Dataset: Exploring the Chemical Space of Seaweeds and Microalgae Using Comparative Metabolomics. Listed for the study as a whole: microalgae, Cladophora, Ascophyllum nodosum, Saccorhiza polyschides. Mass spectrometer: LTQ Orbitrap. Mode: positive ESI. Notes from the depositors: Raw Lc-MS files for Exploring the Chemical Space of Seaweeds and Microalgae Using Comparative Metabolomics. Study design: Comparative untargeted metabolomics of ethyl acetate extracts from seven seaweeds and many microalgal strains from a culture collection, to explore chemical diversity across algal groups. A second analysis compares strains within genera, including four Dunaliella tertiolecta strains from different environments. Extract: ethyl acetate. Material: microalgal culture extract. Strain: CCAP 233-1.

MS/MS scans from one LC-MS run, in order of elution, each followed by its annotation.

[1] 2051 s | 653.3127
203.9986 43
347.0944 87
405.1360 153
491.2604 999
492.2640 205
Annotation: Unassigned.

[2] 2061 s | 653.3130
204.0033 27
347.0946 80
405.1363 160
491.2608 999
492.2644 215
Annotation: No annotation.

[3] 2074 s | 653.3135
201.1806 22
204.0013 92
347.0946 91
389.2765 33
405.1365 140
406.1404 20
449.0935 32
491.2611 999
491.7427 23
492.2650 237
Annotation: Not annotated.

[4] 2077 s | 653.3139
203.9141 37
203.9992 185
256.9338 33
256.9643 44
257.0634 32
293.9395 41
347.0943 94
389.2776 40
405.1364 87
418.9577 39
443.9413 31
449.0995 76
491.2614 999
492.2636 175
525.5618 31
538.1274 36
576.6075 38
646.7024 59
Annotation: Unassigned.

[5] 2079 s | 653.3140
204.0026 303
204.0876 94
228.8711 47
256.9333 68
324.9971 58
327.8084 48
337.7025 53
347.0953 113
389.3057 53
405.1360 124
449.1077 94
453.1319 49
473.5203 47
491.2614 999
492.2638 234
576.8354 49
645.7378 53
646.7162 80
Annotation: Not annotated.

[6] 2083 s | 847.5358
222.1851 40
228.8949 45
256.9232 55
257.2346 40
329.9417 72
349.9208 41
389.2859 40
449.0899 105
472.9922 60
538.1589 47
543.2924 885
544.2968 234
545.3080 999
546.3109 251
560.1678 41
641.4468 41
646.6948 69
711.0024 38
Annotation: Unassigned.

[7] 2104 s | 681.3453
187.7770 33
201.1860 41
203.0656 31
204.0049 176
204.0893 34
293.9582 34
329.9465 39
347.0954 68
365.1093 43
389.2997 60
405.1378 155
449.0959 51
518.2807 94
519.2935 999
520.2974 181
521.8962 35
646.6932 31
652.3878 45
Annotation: No confident match or formula.

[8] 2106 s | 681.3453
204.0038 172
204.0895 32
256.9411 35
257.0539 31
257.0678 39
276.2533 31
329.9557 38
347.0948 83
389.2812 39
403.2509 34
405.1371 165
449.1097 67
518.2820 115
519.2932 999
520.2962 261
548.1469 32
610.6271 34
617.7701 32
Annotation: Unassigned.

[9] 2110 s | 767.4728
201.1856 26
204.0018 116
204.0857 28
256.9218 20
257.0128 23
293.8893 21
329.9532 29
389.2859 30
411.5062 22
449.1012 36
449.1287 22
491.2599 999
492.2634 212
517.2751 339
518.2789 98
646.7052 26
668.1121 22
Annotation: No annotation.

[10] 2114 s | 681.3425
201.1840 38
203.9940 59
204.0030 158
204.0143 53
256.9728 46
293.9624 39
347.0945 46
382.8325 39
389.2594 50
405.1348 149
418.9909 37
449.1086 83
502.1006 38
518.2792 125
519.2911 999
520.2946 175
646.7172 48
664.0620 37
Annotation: Not annotated.

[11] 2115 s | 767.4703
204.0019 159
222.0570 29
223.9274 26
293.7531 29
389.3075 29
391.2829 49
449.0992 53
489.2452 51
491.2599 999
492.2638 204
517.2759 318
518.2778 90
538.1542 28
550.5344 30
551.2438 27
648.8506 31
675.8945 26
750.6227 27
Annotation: Not annotated.

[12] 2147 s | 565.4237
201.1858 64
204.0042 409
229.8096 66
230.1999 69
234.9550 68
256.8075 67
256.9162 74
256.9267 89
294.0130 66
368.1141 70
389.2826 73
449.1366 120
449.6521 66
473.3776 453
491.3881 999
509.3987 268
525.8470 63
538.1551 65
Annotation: No annotation.

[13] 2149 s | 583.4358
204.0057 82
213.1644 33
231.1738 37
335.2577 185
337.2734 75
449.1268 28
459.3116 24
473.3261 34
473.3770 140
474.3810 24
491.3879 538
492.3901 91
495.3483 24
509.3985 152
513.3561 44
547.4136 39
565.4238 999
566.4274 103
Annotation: Precursor ion composition C37H59O5+; no structure assigned.
Peak assignments: 335.2577: C21H35O3+; 337.2734: C21H37O3+; 473.3770: C34H49O+; 491.3879: C34H51O2+ loss of C3H8O3; 509.3985: C34H53O3+ loss of C3H6O2; 513.3561: C32H49O5+ loss of C5H10; 565.4238: C37H57O4+ loss of H2O

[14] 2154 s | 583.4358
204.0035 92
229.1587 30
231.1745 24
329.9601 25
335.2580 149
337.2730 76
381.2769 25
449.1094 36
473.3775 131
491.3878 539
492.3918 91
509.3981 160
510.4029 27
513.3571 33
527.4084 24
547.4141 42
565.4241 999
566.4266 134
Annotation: Level 4: C37H59O5+.
Peak assignments: 335.2580: C21H35O3+; 337.2730: C21H37O3+; 473.3775: C34H49O+; 491.3878: C34H51O2+ loss of C3H8O3; 509.3981: C34H53O3+ loss of C3H6O2; 547.4141: C37H55O3+ loss of 2 H2O; 565.4241: C37H57O4+ loss of H2O

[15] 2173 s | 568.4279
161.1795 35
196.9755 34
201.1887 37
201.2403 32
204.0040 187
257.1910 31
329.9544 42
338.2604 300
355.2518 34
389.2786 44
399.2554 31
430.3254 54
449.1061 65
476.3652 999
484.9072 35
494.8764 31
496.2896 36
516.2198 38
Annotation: Unknown.

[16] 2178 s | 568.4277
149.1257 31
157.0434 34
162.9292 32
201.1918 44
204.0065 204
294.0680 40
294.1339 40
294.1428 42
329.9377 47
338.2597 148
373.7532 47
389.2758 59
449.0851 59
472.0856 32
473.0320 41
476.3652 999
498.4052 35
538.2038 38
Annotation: Unassigned.

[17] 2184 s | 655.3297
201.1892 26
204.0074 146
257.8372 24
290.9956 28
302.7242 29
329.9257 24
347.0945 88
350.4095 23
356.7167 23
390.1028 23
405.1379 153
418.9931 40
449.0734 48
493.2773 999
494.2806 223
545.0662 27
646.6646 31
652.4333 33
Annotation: Unknown.

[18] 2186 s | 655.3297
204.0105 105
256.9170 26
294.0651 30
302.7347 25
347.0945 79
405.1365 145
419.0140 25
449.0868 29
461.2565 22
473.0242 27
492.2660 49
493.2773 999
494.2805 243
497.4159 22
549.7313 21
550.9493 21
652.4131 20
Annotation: Unassigned.

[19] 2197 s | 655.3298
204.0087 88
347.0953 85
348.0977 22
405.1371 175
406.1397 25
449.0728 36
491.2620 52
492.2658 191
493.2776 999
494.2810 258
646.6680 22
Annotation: Unassigned.

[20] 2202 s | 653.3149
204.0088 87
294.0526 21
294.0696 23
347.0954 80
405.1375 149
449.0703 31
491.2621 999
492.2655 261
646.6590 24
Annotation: Unassigned.

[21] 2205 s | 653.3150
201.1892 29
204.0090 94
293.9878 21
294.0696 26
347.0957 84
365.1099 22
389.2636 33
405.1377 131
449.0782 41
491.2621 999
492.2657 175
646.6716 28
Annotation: No annotation.

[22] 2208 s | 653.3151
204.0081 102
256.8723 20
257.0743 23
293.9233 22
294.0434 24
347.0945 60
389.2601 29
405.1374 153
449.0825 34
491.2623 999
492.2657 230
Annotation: Not annotated.

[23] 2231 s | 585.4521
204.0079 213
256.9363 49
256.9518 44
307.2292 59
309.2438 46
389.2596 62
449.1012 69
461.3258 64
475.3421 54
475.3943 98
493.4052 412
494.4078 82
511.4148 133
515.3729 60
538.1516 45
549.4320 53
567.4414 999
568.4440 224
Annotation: No annotation.

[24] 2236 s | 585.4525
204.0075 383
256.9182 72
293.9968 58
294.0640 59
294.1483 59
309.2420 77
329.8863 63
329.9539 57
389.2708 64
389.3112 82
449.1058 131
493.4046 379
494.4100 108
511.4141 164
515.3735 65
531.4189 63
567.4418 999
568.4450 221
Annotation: Unknown.

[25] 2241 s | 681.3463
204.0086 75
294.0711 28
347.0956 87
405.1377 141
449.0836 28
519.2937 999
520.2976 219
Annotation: No confident match or formula.

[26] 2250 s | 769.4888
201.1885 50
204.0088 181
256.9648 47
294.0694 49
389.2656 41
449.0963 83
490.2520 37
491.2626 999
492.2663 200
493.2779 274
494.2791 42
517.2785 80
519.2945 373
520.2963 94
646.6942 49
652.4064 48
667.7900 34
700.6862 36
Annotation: Not annotated.

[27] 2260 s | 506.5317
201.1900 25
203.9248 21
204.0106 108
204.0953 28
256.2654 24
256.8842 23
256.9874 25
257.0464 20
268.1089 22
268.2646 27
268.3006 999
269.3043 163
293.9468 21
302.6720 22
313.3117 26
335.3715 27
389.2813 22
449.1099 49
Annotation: Unassigned.

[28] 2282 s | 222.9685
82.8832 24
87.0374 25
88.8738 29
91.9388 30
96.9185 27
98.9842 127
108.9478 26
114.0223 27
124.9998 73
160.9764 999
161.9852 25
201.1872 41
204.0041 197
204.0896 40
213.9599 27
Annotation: The ion is C4H10Cl2O4P+. Possibly formed in the source.

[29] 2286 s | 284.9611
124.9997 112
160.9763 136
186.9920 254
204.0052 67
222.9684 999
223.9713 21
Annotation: Putatively Tris(2-chloroethyl) phosphate (C6H12Cl3O4P, [M+H]+): O=P(OCCCl)(OCCCl)OCCCl. Belongs to Organic acids and derivatives > Organic phosphoric acids and derivatives.
